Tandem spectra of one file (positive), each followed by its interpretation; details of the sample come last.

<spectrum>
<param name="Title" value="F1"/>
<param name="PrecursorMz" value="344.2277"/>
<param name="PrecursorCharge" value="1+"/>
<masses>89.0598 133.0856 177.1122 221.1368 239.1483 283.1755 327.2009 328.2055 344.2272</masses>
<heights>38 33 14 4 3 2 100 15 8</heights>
<annotation>"C4H9O2+ from *CCOCCO" "C6H13O3+ from *CCOCCOCCO" "C8H17O4+ from *CCOCCOCCOCCO" "" "" "" "C14H31O8+" "" "C14H34NO8+ precursor"</annotation>
</spectrum>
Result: C14H30O8, seen as [M+NH4]+; assigned to heptaethylene glycol, OCCOCCOCCOCCOCCOCCOCCO. Class: Organooxygen compounds. RT = 2.3 min.
Chance of each structure for C14H30O8 [M+NH4]+: heptaethylene glycol, OCCOCCOCCOCCOCCOCCOCCO 97% | not listed 3%

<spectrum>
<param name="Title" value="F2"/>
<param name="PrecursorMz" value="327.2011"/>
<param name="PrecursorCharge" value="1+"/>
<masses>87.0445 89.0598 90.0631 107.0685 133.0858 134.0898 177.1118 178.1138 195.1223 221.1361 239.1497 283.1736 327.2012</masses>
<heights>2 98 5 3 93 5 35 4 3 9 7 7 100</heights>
<annotation>"" "C4H9O2+" "" "" "C6H13O3+" "" "C8H17O4+" "" "" "" "C10H23O6+" "C12H27O7+" "C14H31O8+ precursor"</annotation>
</spectrum>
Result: Composition C14H31O8+; not identified further. RT = 2.3 min

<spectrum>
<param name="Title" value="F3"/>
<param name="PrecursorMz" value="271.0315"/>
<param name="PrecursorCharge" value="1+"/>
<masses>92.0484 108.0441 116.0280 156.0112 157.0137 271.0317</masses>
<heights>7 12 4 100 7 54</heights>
<annotation>"C6H6N+ from *c1ccc(N)cc1" "C6H6NO+" "C3H6N3S+" "C6H6NO2S+ from *S(=O)(=O)c1ccc(N)cc1" "" "C9H11N4O2S2+ precursor"</annotation>
</spectrum>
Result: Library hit: sulfamethizole; C9H10N4O2S2; [M+H]+; Cc1nnc(NS(=O)(=O)c2ccc(N)cc2)s1. RT = 2.5 min

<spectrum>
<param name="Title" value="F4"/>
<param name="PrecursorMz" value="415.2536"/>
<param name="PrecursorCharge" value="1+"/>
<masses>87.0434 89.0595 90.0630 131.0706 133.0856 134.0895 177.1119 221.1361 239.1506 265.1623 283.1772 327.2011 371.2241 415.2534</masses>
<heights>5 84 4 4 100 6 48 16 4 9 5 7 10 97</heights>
<annotation>"C4H7O2+" "C4H9O2+ from *CCOCCO" "" "C6H11O3+" "C6H13O3+ from *CCOCCOCCO" "" "C8H17O4+ from *CCOCCOCCOCCO" "" "" "" "" "C14H31O8+ from *OCCOCCOCCOCCOCCOCCOCCO" "" "C18H39O10+ precursor"</annotation>
</spectrum>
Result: Putatively Nonaethylene glycol (C18H38O10, [M+H]+): OCCOCCOCCOCCOCCOCCOCCOCCOCCO. RT = 2.6 min

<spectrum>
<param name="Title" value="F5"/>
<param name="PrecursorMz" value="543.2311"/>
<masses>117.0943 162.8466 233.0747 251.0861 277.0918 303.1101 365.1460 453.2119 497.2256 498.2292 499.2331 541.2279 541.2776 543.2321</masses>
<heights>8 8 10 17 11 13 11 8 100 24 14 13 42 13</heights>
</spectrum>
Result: Unassigned. RT = 2.7 min

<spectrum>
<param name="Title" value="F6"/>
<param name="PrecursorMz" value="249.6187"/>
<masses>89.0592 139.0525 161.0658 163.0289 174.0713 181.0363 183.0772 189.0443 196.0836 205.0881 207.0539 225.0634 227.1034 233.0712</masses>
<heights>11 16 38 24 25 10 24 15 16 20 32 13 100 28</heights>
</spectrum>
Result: Not annotated. RT = 2.7 min

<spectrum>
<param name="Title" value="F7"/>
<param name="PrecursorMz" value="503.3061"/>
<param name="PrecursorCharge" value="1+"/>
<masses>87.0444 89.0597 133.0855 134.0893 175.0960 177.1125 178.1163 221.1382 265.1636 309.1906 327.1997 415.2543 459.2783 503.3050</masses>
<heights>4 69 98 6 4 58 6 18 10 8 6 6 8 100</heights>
<annotation>"C4H7O2+" "C4H9O2+ from *CCOCCO" "C6H13O3+ from *CCOCCOCCO" "" "C8H15O4+" "C8H17O4+ from *CCOCCOCCOCCO" "" "C10H21O5+ from *CCOCCOCCOCCOCCO" "C12H25O6+ from *CCOCCOCCOCCOCCOCCO" "" "C14H31O8+ from *OCCOCCOCCOCCOCCOCCOCCO" "" "" "C22H47O12+ precursor"</annotation>
</spectrum>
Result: undecaethylene glycol, C22H46O12, [M+H]+, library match (level 2). SMILES OCCOCCOCCOCCOCCOCCOCCOCCOCCOCCOCCO. RT = 2.8 min

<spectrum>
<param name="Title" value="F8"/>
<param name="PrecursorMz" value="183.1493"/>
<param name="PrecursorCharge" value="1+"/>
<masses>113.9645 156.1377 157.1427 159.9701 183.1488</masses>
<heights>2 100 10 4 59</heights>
<annotation>"" "C9H18NO+" "" "" "C10H19N2O+ precursor"</annotation>
</spectrum>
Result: C10H19N2O+; most likely C10H18N2O as [M+H]+. No structure assigned. RT = 3.3 min

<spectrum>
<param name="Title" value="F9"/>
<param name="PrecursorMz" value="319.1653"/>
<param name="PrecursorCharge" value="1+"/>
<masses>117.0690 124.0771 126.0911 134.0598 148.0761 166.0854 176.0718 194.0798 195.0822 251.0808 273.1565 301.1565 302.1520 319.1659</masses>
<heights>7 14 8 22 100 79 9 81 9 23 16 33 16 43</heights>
<annotation>"C9H9+" "" "C7H12NO+" "C8H8NO+" "C9H10NO+" "C9H12NO2+" "" "C10H12NO3+" "" "" "" "" "" "C17H23N2O4+ precursor"</annotation>
</spectrum>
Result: C17H23N2O4+; most likely C17H22N2O4 as [M+H]+. No structure assigned. RT = 3.3 min

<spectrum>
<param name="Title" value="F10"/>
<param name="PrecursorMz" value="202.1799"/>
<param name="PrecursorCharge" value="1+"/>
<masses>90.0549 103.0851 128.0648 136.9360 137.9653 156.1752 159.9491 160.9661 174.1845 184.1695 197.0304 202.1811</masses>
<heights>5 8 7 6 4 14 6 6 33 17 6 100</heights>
<annotation>"C3H8NO2+" "" "" "" "" "C10H22N+" "" "" "C10H24NO+" "C11H22NO+" "" "C11H24NO2+ precursor"</annotation>
</spectrum>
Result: C11H24NO2+; most likely C11H23NO2 as [M+H]+. No structure assigned. RT = 4.3 min

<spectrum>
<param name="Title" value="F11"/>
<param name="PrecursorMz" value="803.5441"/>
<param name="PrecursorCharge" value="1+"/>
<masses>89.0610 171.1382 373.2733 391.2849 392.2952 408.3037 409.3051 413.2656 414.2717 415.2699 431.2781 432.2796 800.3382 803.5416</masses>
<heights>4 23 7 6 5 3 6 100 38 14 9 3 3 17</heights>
<annotation>"" "C10H19O2+" "C24H37O3+" "C24H39O4+" "" "" "C26H42NaO2+" "" "" "" "" "" "" "C48H76NaO8+ precursor"</annotation>
</spectrum>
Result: Composition C48H76NaO8+; not identified further. Class: Steroids and steroid derivatives. RT = 5.0 min

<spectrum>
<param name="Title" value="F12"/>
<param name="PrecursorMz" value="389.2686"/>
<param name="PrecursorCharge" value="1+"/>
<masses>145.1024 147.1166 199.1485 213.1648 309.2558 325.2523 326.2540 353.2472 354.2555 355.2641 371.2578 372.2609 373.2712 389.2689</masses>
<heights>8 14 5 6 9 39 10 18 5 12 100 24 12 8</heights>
<annotation>"" "C11H15+" "C15H19+" "" "C23H33+" "C23H33O+" "" "C24H33O2+" "" "" "C24H35O3+" "" "" "C24H37O4+ precursor"</annotation>
</spectrum>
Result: Composition C24H37O4+; not identified further. Class: Steroids and steroid derivatives. RT = 5.1 min

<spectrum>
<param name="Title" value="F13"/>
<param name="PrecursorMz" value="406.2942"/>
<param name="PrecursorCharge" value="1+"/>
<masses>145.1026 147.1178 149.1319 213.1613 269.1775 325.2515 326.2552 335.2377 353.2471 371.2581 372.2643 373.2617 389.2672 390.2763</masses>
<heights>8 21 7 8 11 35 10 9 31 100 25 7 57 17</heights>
<annotation>"" "" "C11H17+" "" "" "C23H33O+" "" "C24H31O+" "C24H33O2+" "C24H35O3+" "" "" "C24H37O4+" "C24H38O4+•"</annotation>
</spectrum>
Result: C24H40NO4+; most likely C24H36O4 as [M+NH4]+. No structure assigned. RT = 5.1 min.
Chance of each structure for C24H36O4 [M+NH4]+: 3,12-Diketocholanic acid, CC(CCC(=O)O)C1CCC2C3CCC4CC(=O)CCC4(C)C3CC(=O)C12C 40% | 3,7-Diketocholanic acid, CC(CCC(=O)O)C1CCC2C3C(=O)CC4CC(=O)CCC4(C)C3CCC12C 3% | not listed 57%

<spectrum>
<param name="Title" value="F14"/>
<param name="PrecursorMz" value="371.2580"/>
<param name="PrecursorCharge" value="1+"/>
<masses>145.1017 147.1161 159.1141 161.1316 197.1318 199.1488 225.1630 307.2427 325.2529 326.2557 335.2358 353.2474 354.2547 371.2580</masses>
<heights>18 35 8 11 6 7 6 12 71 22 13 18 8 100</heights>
<annotation>"C11H13+" "C11H15+" "" "C12H17+" "C15H17+" "C15H19+" "C17H21+" "C23H31+" "C23H33O+" "" "C24H31O+" "C24H33O2+" "C24H34O2+•" "C24H35O3+ precursor"</annotation>
</spectrum>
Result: Composition C24H35O3+; not identified further. Possibly formed in the source. RT = 5.1 min

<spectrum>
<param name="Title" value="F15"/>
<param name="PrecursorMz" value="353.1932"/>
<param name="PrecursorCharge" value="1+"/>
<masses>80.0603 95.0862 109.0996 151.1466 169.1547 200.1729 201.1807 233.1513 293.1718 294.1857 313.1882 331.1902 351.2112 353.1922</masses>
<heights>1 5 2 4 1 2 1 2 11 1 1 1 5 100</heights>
<annotation>"" "C7H11+" "" "" "" "" "" "C13H22NaO2+" "C15H26NaO4+" "" "" "" "" "C17H30NaO6+ precursor"</annotation>
</spectrum>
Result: Composition C17H30NaO6+; not identified further. RT = 5.6 min

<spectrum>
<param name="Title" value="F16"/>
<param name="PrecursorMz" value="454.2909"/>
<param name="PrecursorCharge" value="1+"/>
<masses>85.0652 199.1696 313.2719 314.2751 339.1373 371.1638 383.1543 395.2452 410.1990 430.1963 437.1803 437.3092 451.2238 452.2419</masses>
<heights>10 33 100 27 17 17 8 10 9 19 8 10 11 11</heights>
<annotation>"C5H9O+" "C12H23O2+" "C19H37O3+" "" "" "" "" "" "" "" "" "" "" ""</annotation>
</spectrum>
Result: [M+H]+ of LPE 16:0, C21H44NO7P (rule-based lipid annotation). RT = 5.7 min

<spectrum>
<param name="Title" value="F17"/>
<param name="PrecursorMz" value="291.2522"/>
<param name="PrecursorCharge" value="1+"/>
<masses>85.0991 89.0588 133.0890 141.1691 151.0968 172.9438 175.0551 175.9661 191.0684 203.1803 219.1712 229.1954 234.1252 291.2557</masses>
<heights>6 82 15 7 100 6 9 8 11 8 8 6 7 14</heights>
<annotation>"" "" "" "" "C6H15O4+" "" "" "" "" "" "" "" "" "C16H35O4+ precursor"</annotation>
</spectrum>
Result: C16H35O4+; most likely C16H34O4 as [M+H]+. No structure assigned. Class: Organooxygen compounds. RT = 5.9 min.
Chance of each structure for C16H34O4 [M+H]+: 2-[2-(2-decoxyethoxy)ethoxy]ethanol, CCCCCCCCCCOCCOCCOCCO 44% | 2-[2-[2-(3-methylnonoxy)ethoxy]ethoxy]ethanol, CCCCCCC(C)CCOCCOCCOCCO 4% | 2-[2-[2-(2-methylnonoxy)ethoxy]ethoxy]ethanol, CCCCCCCC(C)COCCOCCOCCO 4% | not listed 48%

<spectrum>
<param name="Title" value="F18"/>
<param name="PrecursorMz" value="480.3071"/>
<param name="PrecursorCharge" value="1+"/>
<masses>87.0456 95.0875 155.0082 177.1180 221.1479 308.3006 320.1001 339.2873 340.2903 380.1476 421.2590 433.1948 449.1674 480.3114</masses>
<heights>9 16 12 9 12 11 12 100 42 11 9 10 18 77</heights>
<annotation>"" "" "" "" "" "" "" "C21H39O3+" "" "" "" "" "" "C23H47NO7P+ precursor"</annotation>
</spectrum>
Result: Formula only (level 4): ion C23H47NO7P+; adduct uncertain. RT = 6.0 min

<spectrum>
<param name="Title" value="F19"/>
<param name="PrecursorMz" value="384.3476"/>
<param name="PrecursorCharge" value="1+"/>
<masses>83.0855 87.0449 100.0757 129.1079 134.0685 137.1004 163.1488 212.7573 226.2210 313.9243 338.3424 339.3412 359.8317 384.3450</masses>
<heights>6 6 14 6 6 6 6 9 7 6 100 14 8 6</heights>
<annotation>"C6H11+" "" "C5H10NO+" "" "" "" "C12H19+" "" "" "" "C22H44NO+" "" "" "C23H46NO3+ precursor"</annotation>
</spectrum>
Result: Composition C23H46NO3+; not identified further. RT = 7.7 min

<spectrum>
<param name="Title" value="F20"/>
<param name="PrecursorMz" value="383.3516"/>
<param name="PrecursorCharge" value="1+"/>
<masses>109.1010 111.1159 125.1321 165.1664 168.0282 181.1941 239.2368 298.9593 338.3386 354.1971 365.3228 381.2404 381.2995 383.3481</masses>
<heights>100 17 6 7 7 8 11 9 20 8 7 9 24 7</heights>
<annotation>"C8H13+" "C8H15+" "C9H17+" "" "" "C13H25+" "C16H31O+" "" "" "" "" "" "" "C24H47O3+ precursor"</annotation>
</spectrum>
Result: Composition C24H47O3+; not identified further. RT = 7.8 min

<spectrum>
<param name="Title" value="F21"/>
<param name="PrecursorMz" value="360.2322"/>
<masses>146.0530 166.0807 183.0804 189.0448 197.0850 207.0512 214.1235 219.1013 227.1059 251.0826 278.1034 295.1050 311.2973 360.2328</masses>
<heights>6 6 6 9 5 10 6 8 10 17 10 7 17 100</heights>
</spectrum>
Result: No confident match or formula. RT = 8.1 min

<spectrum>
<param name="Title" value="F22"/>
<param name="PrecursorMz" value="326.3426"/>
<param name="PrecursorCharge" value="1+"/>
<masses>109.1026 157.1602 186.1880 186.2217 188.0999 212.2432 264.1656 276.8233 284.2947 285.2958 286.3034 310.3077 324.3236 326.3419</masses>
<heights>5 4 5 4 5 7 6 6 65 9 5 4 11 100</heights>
<annotation>"" "" "" "C12H28N+" "" "" "" "" "C18H38NO+" "" "" "" "" "C21H44NO+ precursor"</annotation>
</spectrum>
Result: Composition C21H44NO+; not identified further. RT = 8.4 min.
Chance of each structure for C21H43NO [M+H]+: N-propyloctadecanamide, CCCCCCCCCCCCCCCCCC(=O)NCCC 14% | not listed 86%

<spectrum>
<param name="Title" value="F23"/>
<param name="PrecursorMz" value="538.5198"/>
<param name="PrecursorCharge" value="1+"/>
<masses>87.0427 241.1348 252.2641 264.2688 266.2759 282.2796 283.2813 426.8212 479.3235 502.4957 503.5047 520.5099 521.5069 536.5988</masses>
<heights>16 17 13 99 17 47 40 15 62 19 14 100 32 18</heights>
<annotation>"" "" "" "C18H34N+" "" "C18H36NO+" "" "" "" "C34H64NO+" "" "C34H66NO2+" "" ""</annotation>
</spectrum>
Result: Cer 18:1;O2/16:0, C34H67NO3, [M+H]+; ceramide by its class-specific fragments. Double-bond positions are not determined. RT = 9.9 min

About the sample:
Organism or sample type: Homo sapiens
MS platform: maXis impact HD
Preparation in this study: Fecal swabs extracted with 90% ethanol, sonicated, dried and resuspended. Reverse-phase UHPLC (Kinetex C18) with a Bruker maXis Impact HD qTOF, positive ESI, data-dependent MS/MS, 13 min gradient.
Material: stool (fecal swab)
Extract: 90% ethanol-water
Method: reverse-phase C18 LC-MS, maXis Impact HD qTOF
Study: American Gut Phase 1 - Metabolomics
